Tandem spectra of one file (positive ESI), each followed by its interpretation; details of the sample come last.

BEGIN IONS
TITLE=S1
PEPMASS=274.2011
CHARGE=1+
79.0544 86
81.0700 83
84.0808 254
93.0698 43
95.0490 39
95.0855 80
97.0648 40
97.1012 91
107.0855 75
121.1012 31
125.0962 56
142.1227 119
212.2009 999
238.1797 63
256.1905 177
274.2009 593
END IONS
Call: C14H28NO4+; most likely C14H27NO4 as [M+H]+. No structure assigned. It comes off at 465 s.
Possible structures for C14H27NO4 [M+H]+ (probability): CC1NC(CCCCCC(O)CC(=O)O)CCC1O (in silico) (15%) | other (85%)
Assigned peaks: 274.2009 C14H28NO4+ (precursor) | 256.1905 C14H26NO3+ (H2O lost) | 238.1797 C14H24NO2+ (2 H2O lost) | 212.2009 C13H26NO+ (CH2O3 lost) | 142.1227 C8H16NO+ | 125.0962 C8H13O+ | 107.0855 C8H11+ | 97.1012 C7H13+ | 95.0855 C7H11+ | 93.0698 C7H9+ | 84.0808 C5H10N+ | 81.0700 C6H9+ | 79.0544 C6H7+

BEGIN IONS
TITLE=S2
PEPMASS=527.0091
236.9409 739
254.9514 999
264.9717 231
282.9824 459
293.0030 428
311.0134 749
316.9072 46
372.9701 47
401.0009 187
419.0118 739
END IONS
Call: Unknown. It comes off at 433 s.

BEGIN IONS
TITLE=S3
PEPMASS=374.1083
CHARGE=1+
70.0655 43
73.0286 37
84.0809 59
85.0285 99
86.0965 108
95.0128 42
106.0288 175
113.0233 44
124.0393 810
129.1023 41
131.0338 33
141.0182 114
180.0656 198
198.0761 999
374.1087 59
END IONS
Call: The ion is C15H20NO10+. Class: Organooxygen compounds. It comes off at 450 s.
Assigned peaks: 374.1087 C15H20NO10+ (precursor) | 198.0761 C9H12NO4+ | 180.0656 C9H10NO3+ | 141.0182 C6H5O4+ | 124.0393 C6H6NO2+ | 113.0233 C5H5O3+ | 106.0288 C6H4NO+ | 95.0128 C5H3O2+ | 86.0965 C5H12N+ | 85.0285 C4H5O2+ | 84.0809 C5H10N+ | 70.0655 C4H8N+

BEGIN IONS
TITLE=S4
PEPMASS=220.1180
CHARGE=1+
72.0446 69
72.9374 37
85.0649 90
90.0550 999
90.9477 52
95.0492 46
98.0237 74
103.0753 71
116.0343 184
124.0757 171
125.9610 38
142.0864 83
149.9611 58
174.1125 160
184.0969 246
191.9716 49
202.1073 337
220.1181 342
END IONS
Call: [M+H]+ of pantothenic acid (C9H17NO5); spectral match. CC(C)(CO)C(O)C(=O)NCCC(=O)O Isomers are not excluded. Class: Organic oxygen compounds / Organooxygen compounds. It comes off at 419 s.
Assigned peaks: 220.1181 C9H18NO5+ (precursor) | 202.1073 C9H16NO4+ (H2O lost) | 184.0969 C9H14NO3+ (2 H2O lost) | 174.1125 C8H16NO3+ (CH2O2 lost) | 142.0864 C7H12NO2+ (C2H6O3 lost) | 124.0757 C7H10NO+ (C2H8O4 lost) | 116.0343 C4H6NO3+ (*C(=O)NCCC(=O)O) | 103.0753 C5H11O2+ (*C(O)C(C)(C)CO) | 98.0237 C4H4NO2+ | 95.0492 C6H7O+ | 90.0550 C3H8NO2+ | 85.0649 C5H9O+ | 72.0446 C3H6NO+

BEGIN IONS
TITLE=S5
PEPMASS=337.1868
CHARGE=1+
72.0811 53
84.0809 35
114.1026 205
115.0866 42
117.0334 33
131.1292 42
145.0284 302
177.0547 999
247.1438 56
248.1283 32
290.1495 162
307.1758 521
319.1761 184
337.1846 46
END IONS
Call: C16H25N4O4+; most likely C16H24N4O4 as [M+H]+. No structure assigned. Class: Cinnamic acids and derivatives. It comes off at 460 s.
Assigned peaks: 337.1846 C16H25N4O4+ (precursor) | 319.1761 C16H23N4O3+ (H2O lost) | 307.1758 C15H23N4O3+ (CH2O lost) | 290.1495 C15H20N3O3+ (CH5NO lost) | 247.1438 C14H19N2O2+ (C2H6N2O2 lost) | 177.0547 C10H9O3+ | 145.0284 C9H5O2+ | 131.1292 C5H15N4+ | 115.0866 C5H11N2O+ | 114.1026 C5H12N3+ | 72.0811 C4H10N+

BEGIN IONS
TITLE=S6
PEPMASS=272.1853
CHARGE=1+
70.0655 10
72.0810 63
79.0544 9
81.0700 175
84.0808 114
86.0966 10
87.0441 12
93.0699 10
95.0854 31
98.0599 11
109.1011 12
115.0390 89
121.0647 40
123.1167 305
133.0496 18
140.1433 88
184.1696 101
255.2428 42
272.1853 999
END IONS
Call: C14H26NO4+; most likely C14H25NO4 as [M+H]+. No structure assigned. It comes off at 466 s.
Possible structures for C14H25NO4 [M+H]+ (probability): CC1(C)CC(OC(=O)CCCC(=O)O)CC(C)(C)N1 (44%) | COC(=O)CCC(=O)OC1CC(C)(C)NC(C)(C)C1 (19%) | CC(CC(=O)OC1CC(C)(C)NC(C)(C)C1)C(=O)O (5%) | other (32%)
Assigned peaks: 272.1853 C14H26NO4+ (precursor) | 184.1696 C11H22NO+ (C3H4O3 lost) | 140.1433 C9H18N+ | 133.0496 C5H9O4+ | 123.1167 C9H15+ | 121.0647 C8H9O+ | 115.0390 C5H7O3+ | 109.1011 C8H13+ | 95.0854 C7H11+ | 84.0808 C5H10N+ | 81.0700 C6H9+ | 72.0810 C4H10N+

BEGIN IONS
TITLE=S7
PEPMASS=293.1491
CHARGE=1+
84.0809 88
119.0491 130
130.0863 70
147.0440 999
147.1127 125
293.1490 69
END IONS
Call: C15H21N2O4+; most likely C15H20N2O4 as [M+H]+. No structure assigned. Class: Cinnamic acids and derivatives. It comes off at 458 s.
Possible structures for C15H20N2O4 [M+H]+ (probability): NC(CCCCNC(=O)C=Cc1ccc(O)cc1)C(=O)O (in silico) (25%) | other (75%)
Assigned peaks: 293.1490 C15H21N2O4+ (precursor) | 147.1127 C6H15N2O2+ | 147.0440 C9H7O2+ | 130.0863 C6H12NO2+ | 119.0491 C8H7O+ | 84.0809 C5H10N+

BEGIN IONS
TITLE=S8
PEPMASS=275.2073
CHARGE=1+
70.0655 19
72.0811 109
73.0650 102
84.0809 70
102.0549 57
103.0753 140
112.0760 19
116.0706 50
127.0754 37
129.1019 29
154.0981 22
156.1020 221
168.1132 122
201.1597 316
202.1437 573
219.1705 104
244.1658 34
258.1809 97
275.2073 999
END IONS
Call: C12H27N4O3+; most likely C12H26N4O3 as [M+H]+. No structure assigned. Class: Carboxylic acids and derivatives. It comes off at 455 s.
Assigned peaks: 275.2073 C12H27N4O3+ (precursor) | 258.1809 C12H24N3O3+ (NH3 lost) | 244.1658 C11H22N3O3+ (CH5N lost) | 219.1705 C10H23N2O3+ (C2H4N2 lost) | 202.1437 C10H20NO3+ (C2H7N3 lost) | 201.1597 C10H21N2O2+ (C2H6N2O lost) | 156.1020 C8H14NO2+ | 129.1019 C6H13N2O+ | 127.0754 C7H11O2+ | 116.0706 C5H10NO2+ | 103.0753 C5H11O2+ | 102.0549 C4H8NO2+ | 84.0809 C5H10N+ | 73.0650 C4H9O+ | 72.0811 C4H10N+

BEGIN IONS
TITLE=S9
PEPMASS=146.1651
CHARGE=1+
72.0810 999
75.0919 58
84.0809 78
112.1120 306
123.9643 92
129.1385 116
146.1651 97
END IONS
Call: [M+H]+, C7H19N3, NCCCCNCCCN, spermidine [level 2]. Belongs to Organic nitrogen compounds > Organonitrogen compounds. It comes off at 445 s.
Assigned peaks: 146.1651 C7H20N3+ (precursor) | 129.1385 C7H17N2+ (NH3 lost) | 75.0919 C3H11N2+ (C4H9N lost) | 72.0810 C4H10N+ (*CCCCN)

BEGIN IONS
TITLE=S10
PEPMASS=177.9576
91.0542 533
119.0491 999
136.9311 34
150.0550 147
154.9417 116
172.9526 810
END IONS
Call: No annotation. It comes off at 425 s.

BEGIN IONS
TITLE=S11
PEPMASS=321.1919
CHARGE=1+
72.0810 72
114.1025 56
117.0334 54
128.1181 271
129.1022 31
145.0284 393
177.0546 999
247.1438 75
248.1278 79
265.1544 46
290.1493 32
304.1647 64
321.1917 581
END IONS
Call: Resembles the [M+H]+ spectrum of Feruloyl agmatine (COc1cc(C=CC(=O)NCCCCN=C(N)N)ccc1O, m/z 307.1765); the precursor differs by +CH2. Likely C16H24N4O3, observed as [M+H]+. The scaffold is a hypothesis. It comes off at 465 s.
Assigned peaks: 321.1917 C16H25N4O3+ (precursor) | 304.1647 C16H22N3O3+ (NH3 lost) | 290.1493 C15H20N3O3+ (CH5N lost) | 248.1278 C14H18NO3+ (C2H7N3 lost) | 247.1438 C14H19N2O2+ (C2H6N2O lost) | 177.0546 C10H9O3+ | 145.0284 C9H5O2+ | 129.1022 C6H13N2O+ | 128.1181 C6H14N3+ | 117.0334 C8H5O+ | 114.1025 C5H12N3+

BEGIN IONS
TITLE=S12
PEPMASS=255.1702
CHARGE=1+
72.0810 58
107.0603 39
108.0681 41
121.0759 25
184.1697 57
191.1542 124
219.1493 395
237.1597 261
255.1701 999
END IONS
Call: C13H23N2O3+; most likely C13H22N2O3 as [M+H]+. No structure assigned. It comes off at 463 s.
Possible structures for C13H22N2O3 [M+H]+ (probability): O=C(O)CCCCCCCCC(O)c1cnc[nH]1 (in silico) (11%) | other (89%)
Assigned peaks: 255.1701 C13H23N2O3+ (precursor) | 237.1597 C13H21N2O2+ (H2O lost) | 219.1493 C13H19N2O+ (2 H2O lost) | 191.1542 C12H19N2+ (CH2O2 + H2O lost) | 184.1697 C11H22NO+ (C2HNO2 lost) | 121.0759 C7H9N2+ | 108.0681 C6H8N2+• | 107.0603 C6H7N2+ | 72.0810 C4H10N+

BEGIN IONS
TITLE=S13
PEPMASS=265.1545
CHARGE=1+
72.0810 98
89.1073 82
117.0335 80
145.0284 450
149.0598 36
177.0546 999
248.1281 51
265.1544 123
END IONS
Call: Feruloylputrescine, C14H20N2O3, [M+H]+, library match (level 2). SMILES COc1cc(C=CC(=O)NCCCCN)ccc1O Regioisomers cannot be ruled out by MS2. Class: Cinnamic acids and derivatives. It comes off at 442 s.
Assigned peaks: 265.1544 C14H21N2O3+ (precursor) | 248.1281 C14H18NO3+ (NH3 lost) | 177.0546 C10H9O3+ feruloyl acylium | 149.0598 C9H9O2+ (*C=Cc1ccc(O)c(OC)c1) | 145.0284 C9H5O2+ | 117.0335 C8H5O+ | 89.1073 C4H13N2+ (*NCCCCN) | 72.0810 C4H10N+ (*CCCCN)

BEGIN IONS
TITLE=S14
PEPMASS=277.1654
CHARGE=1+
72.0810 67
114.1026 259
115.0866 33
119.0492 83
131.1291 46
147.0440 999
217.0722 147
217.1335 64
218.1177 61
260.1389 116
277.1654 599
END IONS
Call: Tentative: Coumaroyl agmatine (C14H20N4O2, [M+H]+), NC(N)=NCCCCNC(=O)C=Cc1ccc(O)cc1, or a close isomer. (Cinnamic acids and derivatives). It comes off at 456 s.
Assigned peaks: 277.1654 C14H21N4O2+ (precursor) | 260.1389 C14H18N3O2+ (NH3 lost) | 218.1177 C13H16NO2+ (CH5N3 lost) | 217.1335 C13H17N2O+ (CH4N2O lost) | 147.0440 C9H7O2+ | 131.1291 C5H15N4+ | 119.0492 C8H7O+ | 115.0866 C5H11N2O+ | 114.1026 C5H12N3+ | 72.0810 C4H10N+

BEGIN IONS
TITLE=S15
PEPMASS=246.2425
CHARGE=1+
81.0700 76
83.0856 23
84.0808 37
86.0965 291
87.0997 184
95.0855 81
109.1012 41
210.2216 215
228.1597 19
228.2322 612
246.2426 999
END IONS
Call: C14H32NO2+; most likely C14H31NO2 as [M+H]+. No structure assigned. It comes off at 471 s.
Assigned peaks: 246.2426 C14H32NO2+ (precursor) | 228.2322 C14H30NO+ (H2O lost) | 210.2216 C14H28N+ (2 H2O lost) | 109.1012 C8H13+ | 95.0855 C7H11+ | 86.0965 C5H12N+ | 84.0808 C5H10N+ | 81.0700 C6H9+

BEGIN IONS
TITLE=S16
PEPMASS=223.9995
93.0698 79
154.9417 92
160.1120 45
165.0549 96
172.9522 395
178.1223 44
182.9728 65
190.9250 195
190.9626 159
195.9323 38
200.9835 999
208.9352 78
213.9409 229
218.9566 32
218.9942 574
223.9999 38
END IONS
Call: Not annotated. It comes off at 435 s.

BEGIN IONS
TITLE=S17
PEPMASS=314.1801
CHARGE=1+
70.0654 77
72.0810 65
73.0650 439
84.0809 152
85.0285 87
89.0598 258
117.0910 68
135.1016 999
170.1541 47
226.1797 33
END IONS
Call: C12H28NO8+; most likely C12H24O8 as [M+NH4]+. No structure assigned. Class: Organooxygen compounds. It comes off at 449 s.
Possible structures for C12H24O8 [M+NH4]+ (probability): CCOCCOCCOC1OC(CO)C(O)C(O)C1O (in silico) (18%) | other (82%)
Assigned peaks: 170.1541 C10H20NO+ | 135.1016 C6H15O3+ | 117.0910 C6H13O2+ | 89.0598 C4H9O2+ | 85.0285 C4H5O2+ | 73.0650 C4H9O+

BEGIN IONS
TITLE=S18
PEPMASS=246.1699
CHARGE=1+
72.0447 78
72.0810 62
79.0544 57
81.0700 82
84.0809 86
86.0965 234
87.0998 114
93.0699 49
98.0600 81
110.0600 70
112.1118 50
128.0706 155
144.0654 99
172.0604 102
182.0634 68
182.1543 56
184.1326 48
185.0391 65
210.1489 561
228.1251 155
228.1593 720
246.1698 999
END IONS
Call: The ion is C12H24NO4+. It comes off at 464 s.
Assigned peaks: 246.1698 C12H24NO4+ (precursor) | 228.1593 C12H22NO3+ (H2O lost) | 210.1489 C12H20NO2+ (2 H2O lost) | 184.1326 C10H18NO2+ (C2H6O2 lost) | 182.1543 C11H20NO+ (CH2O2 + H2O lost) | 144.0654 C6H10NO3+ | 128.0706 C6H10NO2+ | 112.1118 C7H14N+ | 110.0600 C6H8NO+ | 98.0600 C5H8NO+ | 93.0699 C7H9+ | 86.0965 C5H12N+ | 84.0809 C5H10N+ | 81.0700 C6H9+ | 79.0544 C6H7+ | 72.0810 C4H10N+ | 72.0447 C3H6NO+

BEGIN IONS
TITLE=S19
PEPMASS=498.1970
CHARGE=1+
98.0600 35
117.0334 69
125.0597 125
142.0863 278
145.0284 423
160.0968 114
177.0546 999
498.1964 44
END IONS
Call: The ion is C23H32NO11+. Class: Cinnamic acids and derivatives. It comes off at 463 s.
Assigned peaks: 498.1964 C23H32NO11+ (precursor) | 177.0546 C10H9O3+ | 160.0968 C7H14NO3+ | 145.0284 C9H5O2+ | 142.0863 C7H12NO2+ | 125.0597 C7H9O2+ | 117.0334 C8H5O+

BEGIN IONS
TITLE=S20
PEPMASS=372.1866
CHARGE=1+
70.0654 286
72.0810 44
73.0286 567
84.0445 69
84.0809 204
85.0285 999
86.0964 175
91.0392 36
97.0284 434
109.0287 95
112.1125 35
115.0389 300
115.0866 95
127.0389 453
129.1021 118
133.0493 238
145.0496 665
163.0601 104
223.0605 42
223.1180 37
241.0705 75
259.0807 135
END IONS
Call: The ion is C14H30NO10+. Class: Organooxygen compounds. It comes off at 443 s.
Assigned peaks: 259.0807 C11H15O7+ | 241.0705 C11H13O6+ | 163.0601 C6H11O5+ | 145.0496 C6H9O4+ | 133.0493 C5H9O4+ | 127.0389 C6H7O3+ | 115.0389 C5H7O3+ | 109.0287 C6H5O2+ | 97.0284 C5H5O2+ | 85.0285 C4H5O2+ | 73.0286 C3H5O2+

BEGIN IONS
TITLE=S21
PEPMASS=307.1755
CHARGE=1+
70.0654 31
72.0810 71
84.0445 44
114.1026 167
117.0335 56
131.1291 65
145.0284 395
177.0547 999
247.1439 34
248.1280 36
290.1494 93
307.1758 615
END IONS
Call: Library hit: Feruloyl agmatine; C15H22N4O3; [M+H]+; COc1cc(C=CC(=O)NCCCCN=C(N)N)ccc1O. Stereochemistry is not determined. Compound class: Cinnamic acids and derivatives. It comes off at 445 s.
Assigned peaks: 307.1758 C15H23N4O3+ (precursor) | 177.0547 C10H9O3+ feruloyl acylium | 145.0284 C9H5O2+ | 131.1291 C5H15N4+ (*NCCCCN=C(N)N) | 114.1026 C5H12N3+ (*CCCCN=C(N)N) | 72.0810 C4H10N+

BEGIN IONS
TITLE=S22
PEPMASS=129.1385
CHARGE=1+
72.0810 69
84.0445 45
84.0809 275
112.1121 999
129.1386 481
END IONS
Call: The ion is C7H17N2+. Class: Organonitrogen compounds. May be an in-source fragment. It comes off at 444 s.
Assigned peaks: 129.1386 C7H17N2+ (precursor) | 112.1121 C7H14N+ (NH3 lost) | 84.0809 C5H10N+ (C2H7N lost) | 72.0810 C4H10N+ (C3H7N lost)

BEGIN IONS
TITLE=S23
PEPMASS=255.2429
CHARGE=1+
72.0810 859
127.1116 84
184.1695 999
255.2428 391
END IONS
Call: The ion is C15H31N2O+. It comes off at 468 s.
Possible structures for C15H30N2O [M+H]+ (probability): CCCCCCCC(=O)NCCCN1CCCC1 (in silico) (15%) | other (85%)
Assigned peaks: 255.2428 C15H31N2O+ (precursor) | 184.1695 C11H22NO+ (C4H9N lost) | 127.1116 C8H15O+ | 72.0810 C4H10N+

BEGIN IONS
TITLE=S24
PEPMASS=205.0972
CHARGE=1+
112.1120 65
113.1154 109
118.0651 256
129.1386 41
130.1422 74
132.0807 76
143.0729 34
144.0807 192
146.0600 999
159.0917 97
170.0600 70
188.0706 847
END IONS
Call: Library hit: Tryptophan; C11H12N2O2; [M+H]+; NC(Cc1c[nH]c2ccccc12)C(=O)O. The spectrum does not separate it from O=C(O)CNCc1c[nH]c2ccccc12. Compound class: Organoheterocyclic compounds > Indoles and derivatives. It comes off at 447 s.
Assigned peaks: 188.0706 C11H10NO2+ (NH3 lost) | 170.0600 C11H8NO+ (H2O + NH3 lost) | 159.0917 C10H11N2+ (CH2O2 lost) | 146.0600 C9H8NO+ (C2H5NO lost) | 144.0807 C10H10N+ (CH3NO2 lost) | 132.0807 C9H10N+ (C2H3NO2 lost) | 118.0651 C8H8N+ (C3H5NO2 lost)

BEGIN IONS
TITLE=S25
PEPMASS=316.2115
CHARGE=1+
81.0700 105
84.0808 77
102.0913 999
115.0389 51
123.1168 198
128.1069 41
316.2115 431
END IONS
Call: C16H30NO5+; most likely C16H29NO5 as [M+H]+. No structure assigned. Class: Fatty Acyls. It comes off at 462 s.
Possible structures for C16H29NO5 [M+H]+ (probability): COC(=O)CCC(=O)OCCN1C(C)(C)CC(O)CC1(C)C (11%) | CC1(C)CC(OC(=O)CCCC(=O)O)CC(C)(C)N1CCO (in silico) (3%) | COC(=O)CCC(=O)OC1CC(C)(C)N(CCO)C(C)(C)C1 (in silico) (3%) | other (83%)
Assigned peaks: 316.2115 C16H30NO5+ (precursor) | 128.1069 C7H14NO+ | 123.1168 C9H15+ | 115.0389 C5H7O3+ | 102.0913 C5H12NO+ | 84.0808 C5H10N+ | 81.0700 C6H9+

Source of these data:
Source: Solanum lycopersicum
MS platform: Q Exactive
Material: Seedling
Method: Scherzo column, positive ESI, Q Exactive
Time: 48h
Extract: methanol-water (1:1)
Title: Tomato Endophyte Positive Mode
